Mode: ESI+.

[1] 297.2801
121.1014 999 C9H13+
69.0708 989 C5H9+
247.2418 974
97.1018 960 C7H13+
135.1167 821 C10H15+
83.0864 816 C6H11+
57.0709 743 C4H9+
95.0863 727 C7H11+
111.1174 715 C8H15+
81.0708 665 C6H9+
149.1326 618 C11H17+
71.0865 530 C5H11+
265.2534 522 C18H33O+
109.1019 509 C8H13+
283.0295 323
85.1020 275 C6H13+
163.1481 272 C12H19+
97.0657 216 C6H9O+
67.0553 200 C5H7+
107.0860 194 C8H11+
123.1165 174
250.9386 170
Call: The ion is C19H37O2+. Class: Fatty Acyls. Estimated probability 1.00. Elutes at 13.0 min.

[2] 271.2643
271.2632 999 precursor
57.0710 489 C4H9+
103.0759 337 C5H11O2+
71.0865 316 C5H11+
117.0915 211 C6H13O2+
69.0709 193 C5H9+
83.0863 190 C6H11+
85.1020 152 C6H13+
55.0554 129 C4H7+
97.1019 129 C7H13+
95.0861 76 C7H11+
81.0711 70 C6H9+
121.1018 69 C9H13+
131.1071 66 C7H15O2+
89.0603 63
135.1170 59 C10H15+
107.0860 55 C8H11+
111.0810 55 C7H11O+
97.0653 55 C6H9O+
149.1328 49 C11H17+
73.0656 46 C4H9O+
125.0963 44 C8H13O+
Call: C17H35O2+; most likely C17H34O2 as [M+H]+. No structure assigned. Class: Fatty Acyls. Estimated probability 0.99. Elutes at 13.0 min.
Possible structures for C17H34O2 [M+H]+ (probability): Methyl hexadecanoate, CCCCCCCCCCCCCCCC(=O)OC (38%); none of these (62%)

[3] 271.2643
271.2631 999 precursor
57.0710 582 C4H9+
103.0760 381 C5H11O2+
71.0865 338 C5H11+
83.0863 238 C6H11+
117.0914 229 C6H13O2+
69.0709 219 C5H9+
85.1020 189 C6H13+
97.1018 156 C7H13+
55.0553 123 C4H7+
95.0863 103 C7H11+
97.0654 91 C6H9O+
81.0707 84 C6H9+
89.0605 82
121.1018 77 C9H13+
135.1171 68 C10H15+
73.0657 62 C4H9O+
149.1326 62 C11H17+
131.1068 55 C7H15O2+
125.0964 53 C8H13O+
111.1174 48 C8H15+
67.0551 48 C5H7+
Call: C17H35O2+; most likely C17H34O2 as [M+H]+. No structure assigned. Class: Fatty Acyls. Estimated probability 0.99. Elutes at 13.0 min.
Possible structures for C17H34O2 [M+H]+ (probability): Methyl hexadecanoate, CCCCCCCCCCCCCCCC(=O)OC (38%); none of these (62%)

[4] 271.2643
271.2631 999 precursor
57.0709 511 C4H9+
103.0760 339 C5H11O2+
71.0865 264 C5H11+
117.0915 221 C6H13O2+
83.0864 175 C6H11+
69.0709 169 C5H9+
85.1021 153 C6H13+
97.1018 140 C7H13+
55.0553 115 C4H7+
131.1071 70 C7H15O2+
81.0706 69 C6H9+
95.0862 65 C7H11+
135.1169 63 C10H15+
73.0658 62 C4H9O+
89.0605 56
97.0656 56 C6H9O+
125.0964 55 C8H13O+
121.1015 50 C9H13+
59.0502 45 C3H7O+
163.1484 37
107.0860 24 C8H11+
Call: C17H35O2+; most likely C17H34O2 as [M+H]+. No structure assigned. Class: Fatty Acyls. Estimated probability 0.99. Elutes at 13.0 min.
Possible structures for C17H34O2 [M+H]+ (probability): Methyl hexadecanoate, CCCCCCCCCCCCCCCC(=O)OC (38%); none of these (62%)

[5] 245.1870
72.0818 999 C4H10N+
146.1175 584 C7H16NO2+
86.0974 400 C5H12N+
227.0854 117
132.1028 80 C6H14NO2+
Call: C12H25N2O3+; most likely C12H24N2O3 as [M+H]+. No structure assigned. Class: Carboxylic acids and derivatives. Estimated probability 0.99. Elutes at 13.1 min.

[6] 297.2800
97.1019 999 C7H13+
83.0865 950 C6H11+
57.0710 936 C4H9+
135.1169 916 C10H15+
95.0861 895 C7H11+
69.0710 844 C5H9+
121.1016 827 C9H13+
247.2409 822
149.1328 648 C11H17+
81.0708 646 C6H9+
109.1019 605 C8H13+
111.1176 553 C8H15+
71.0865 539 C5H11+
265.2529 506
85.1019 489 C6H13+
283.0303 278
107.0862 255 C8H11+
97.0654 240 C6H9O+
67.0553 226 C5H7+
191.1794 225
163.1482 204 C12H19+
111.0813 193 C7H11O+
Call: The ion is C19H37O2+. Class: Fatty Acyls. Estimated probability 1.00. Elutes at 13.1 min.

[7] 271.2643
271.2632 999 precursor
57.0710 506 C4H9+
103.0760 376 C5H11O2+
71.0865 281 C5H11+
69.0709 204 C5H9+
117.0915 195 C6H13O2+
83.0864 185 C6H11+
85.1020 162 C6H13+
97.1019 122 C7H13+
55.0553 99 C4H7+
81.0709 67 C6H9+
97.0653 62 C6H9O+
111.0810 60 C7H11O+
135.1171 60 C10H15+
131.1068 56 C7H15O2+
73.0657 56 C4H9O+
121.1016 53 C9H13+
59.0501 52 C3H7O+
95.0862 52 C7H11+
89.0603 50
125.0964 47 C8H13O+
149.1325 45 C11H17+
Call: C17H35O2+; most likely C17H34O2 as [M+H]+. No structure assigned. Class: Fatty Acyls. Estimated probability 0.99. Elutes at 13.1 min.
Possible structures for C17H34O2 [M+H]+ (probability): Methyl hexadecanoate, CCCCCCCCCCCCCCCC(=O)OC (38%); none of these (62%)

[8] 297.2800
135.1170 999 C10H15+
83.0864 955 C6H11+
97.1020 906 C7H13+
57.0708 899 C4H9+
95.0864 861 C7H11+
121.1011 801 C9H13+
149.1326 759 C11H17+
247.2419 750
69.0708 708 C5H9+
111.1172 680 C8H15+
81.0707 640 C6H9+
109.1017 578 C8H13+
71.0863 564 C5H11+
163.1488 485 C12H19+
265.2526 259
107.0860 227 C8H11+
93.0707 192 C7H9+
283.0305 177
281.0511 173
232.9295 169
177.1638 158
123.1173 157 C9H15+
Call: The ion is C19H37O2+. Class: Fatty Acyls. Estimated probability 1.00. Elutes at 13.1 min.

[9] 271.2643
271.2632 999 precursor
57.0710 453 C4H9+
103.0760 317 C5H11O2+
71.0865 255 C5H11+
117.0915 203 C6H13O2+
69.0709 195 C5H9+
83.0864 166 C6H11+
85.1020 143 C6H13+
55.0553 103 C4H7+
97.1017 102 C7H13+
81.0706 79 C6H9+
95.0862 64 C7H11+
135.1171 62 C10H15+
89.0606 59
97.0653 58 C6H9O+
131.1066 53 C7H15O2+
121.1015 49 C9H13+
73.0657 49 C4H9O+
109.1015 45 C8H13+
107.0861 44 C8H11+
111.0808 39 C7H11O+
125.0962 37 C8H13O+
Call: C17H35O2+; most likely C17H34O2 as [M+H]+. No structure assigned. Class: Fatty Acyls. Estimated probability 0.99. Elutes at 13.1 min.
Possible structures for C17H34O2 [M+H]+ (probability): Methyl hexadecanoate, CCCCCCCCCCCCCCCC(=O)OC (38%); none of these (62%)

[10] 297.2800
83.0863 999 C6H11+
135.1169 991 C10H15+
69.0709 882 C5H9+
247.2414 861
121.1020 800 C9H13+
71.0867 730 C5H11+
97.1021 694 C7H13+
57.0711 634 C4H9+
109.1022 600 C8H13+
95.0866 568 C7H11+
81.0711 536 C6H9+
149.1333 528 C11H17+
107.0864 404 C8H11+
97.0659 273 C6H9O+
265.2538 270 C18H33O+
85.1021 264 C6H13+
67.0554 262 C5H7+
123.1179 257 C9H15+
177.1641 235
111.1178 223 C8H15+
111.0812 190 C7H11O+
283.0308 175
Call: The ion is C19H37O2+. Class: Fatty Acyls. Estimated probability 1.00. Elutes at 13.1 min.

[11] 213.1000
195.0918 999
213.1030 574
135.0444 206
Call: No annotation. Elutes at 13.1 min.

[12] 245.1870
72.0818 999 C4H10N+
146.1178 555 C7H16NO2+
86.0972 379 C5H12N+
227.0849 186
221.9057 65
245.1883 50 precursor
203.2241 50
Call: C12H25N2O3+; most likely C12H24N2O3 as [M+H]+. No structure assigned. Class: Carboxylic acids and derivatives. Estimated probability 0.97. Elutes at 13.1 min.

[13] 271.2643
271.2632 999 precursor
57.0710 473 C4H9+
103.0760 348 C5H11O2+
71.0865 307 C5H11+
69.0708 250 C5H9+
117.0914 224 C6H13O2+
85.1020 193 C6H13+
83.0864 182 C6H11+
97.1019 148 C7H13+
55.0554 104 C4H7+
95.0861 81 C7H11+
97.0654 72 C6H9O+
89.0604 68
81.0707 66 C6H9+
135.1170 65 C10H15+
121.1014 57 C9H13+
73.0654 56 C4H9O+
111.1173 53 C8H15+
125.0965 51 C8H13O+
109.1016 49 C8H13+
59.0501 49 C3H7O+
131.1070 42 C7H15O2+
Call: C17H35O2+; most likely C17H34O2 as [M+H]+. No structure assigned. Class: Fatty Acyls. Estimated probability 0.99. Elutes at 13.1 min.
Possible structures for C17H34O2 [M+H]+ (probability): Methyl hexadecanoate, CCCCCCCCCCCCCCCC(=O)OC (38%); none of these (62%)

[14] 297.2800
135.1170 999 C10H15+
69.0708 863 C5H9+
247.2427 857 C18H31+
121.1016 793 C9H13+
97.1018 683 C7H13+
57.0709 669 C4H9+
149.1329 661 C11H17+
83.0863 649 C6H11+
95.0863 568 C7H11+
71.0865 505 C5H11+
111.1177 453 C8H15+
81.0709 431 C6H9+
109.1017 410 C8H13+
265.2544 317 C18H33O+
107.0863 229 C8H11+
93.0707 228 C7H9+
283.0313 226
250.9409 214
55.0553 193 C4H7+
111.0811 192 C7H11O+
125.0967 173 C8H13O+
163.1487 170 C12H19+
Call: The ion is C19H37O2+. Class: Fatty Acyls. Estimated probability 1.00. Elutes at 13.1 min.

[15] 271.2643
271.2632 999 precursor
57.0710 545 C4H9+
103.0759 395 C5H11O2+
71.0865 293 C5H11+
117.0914 224 C6H13O2+
69.0709 224 C5H9+
83.0863 201 C6H11+
97.1019 153 C7H13+
85.1019 143 C6H13+
55.0553 115 C4H7+
95.0864 110 C7H11+
131.1070 73 C7H15O2+
121.1019 71 C9H13+
97.0654 70 C6H9O+
89.0604 70
73.0656 66 C4H9O+
135.1166 62 C10H15+
81.0708 54 C6H9+
125.0963 50 C8H13O+
71.0501 46 C4H7O+
139.1114 42
107.0861 40 C8H11+
Call: C17H35O2+; most likely C17H34O2 as [M+H]+. No structure assigned. Class: Fatty Acyls. Estimated probability 0.99. Elutes at 13.2 min.
Possible structures for C17H34O2 [M+H]+ (probability): Methyl hexadecanoate, CCCCCCCCCCCCCCCC(=O)OC (38%); none of these (62%)

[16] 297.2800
135.1171 999 C10H15+
83.0864 825 C6H11+
95.0863 822 C7H11+
247.2417 731
121.1016 708 C9H13+
97.1018 693 C7H13+
57.0709 665 C4H9+
109.1017 639 C8H13+
69.0708 628 C5H9+
81.0707 568 C6H9+
71.0864 529 C5H11+
149.1329 522 C11H17+
107.0860 415 C8H11+
85.1020 374 C6H13+
111.1174 359 C8H15+
265.2525 220
123.1171 220 C9H15+
67.0553 212 C5H7+
111.0813 207 C7H11O+
93.0709 202 C7H9+
163.1486 198 C12H19+
97.0654 196 C6H9O+
Call: The ion is C19H37O2+. Class: Fatty Acyls. Estimated probability 1.00. Elutes at 13.2 min.

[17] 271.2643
271.2632 999 precursor
57.0710 601 C4H9+
103.0760 433 C5H11O2+
71.0864 305 C5H11+
117.0914 210 C6H13O2+
69.0709 203 C5H9+
83.0864 202 C6H11+
85.1020 170 C6H13+
55.0553 140 C4H7+
97.1018 135 C7H13+
81.0707 75 C6H9+
97.0655 73 C6H9O+
95.0863 72 C7H11+
131.1068 62 C7H15O2+
121.1012 62 C9H13+
107.0861 60 C8H11+
89.0603 58
73.0656 53 C4H9O+
135.1170 53 C10H15+
139.1119 45 C9H15O+
125.0964 44 C8H13O+
149.1327 42 C11H17+
Call: C17H35O2+; most likely C17H34O2 as [M+H]+. No structure assigned. Class: Fatty Acyls. Estimated probability 0.99. Elutes at 13.2 min.
Possible structures for C17H34O2 [M+H]+ (probability): Methyl hexadecanoate, CCCCCCCCCCCCCCCC(=O)OC (38%); none of these (62%)

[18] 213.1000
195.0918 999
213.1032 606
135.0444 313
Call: No annotation. Elutes at 13.2 min.

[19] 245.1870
72.0817 999 C4H10N+
146.1174 603 C7H16NO2+
86.0973 430 C5H12N+
96.9064 74
132.1025 73 C6H14NO2+
162.1041 54
234.7904 51
120.1188 43
55.0554 42 C4H7+
Call: C12H25N2O3+; most likely C12H24N2O3 as [M+H]+. No structure assigned. Class: Carboxylic acids and derivatives. Estimated probability 0.99. Elutes at 13.2 min.

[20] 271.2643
271.2632 999 precursor
57.0710 504 C4H9+
103.0760 350 C5H11O2+
71.0865 295 C5H11+
69.0709 219 C5H9+
117.0914 189 C6H13O2+
85.1020 162 C6H13+
83.0864 145 C6H11+
97.1019 143 C7H13+
55.0553 93 C4H7+
81.0709 83 C6H9+
135.1172 67 C10H15+
97.0654 61 C6H9O+
121.1016 58 C9H13+
95.0862 57 C7H11+
131.1069 56 C7H15O2+
89.0605 55
109.1017 53 C8H13+
125.0964 44 C8H13O+
149.1328 41 C11H17+
139.1116 41 C9H15O+
111.0815 40 C7H11O+
Call: C17H35O2+; most likely C17H34O2 as [M+H]+. No structure assigned. Class: Fatty Acyls. Estimated probability 0.99. Elutes at 13.2 min.
Possible structures for C17H34O2 [M+H]+ (probability): Methyl hexadecanoate, CCCCCCCCCCCCCCCC(=O)OC (38%); none of these (62%)

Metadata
Species: Streptomyces coelicolor
Acquired on: Diones UltiMate 3000
Preparation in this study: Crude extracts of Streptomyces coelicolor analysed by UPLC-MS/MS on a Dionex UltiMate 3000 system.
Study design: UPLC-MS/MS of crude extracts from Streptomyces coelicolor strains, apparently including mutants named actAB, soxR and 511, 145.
Data set: Streptomyces data August 2019
Repository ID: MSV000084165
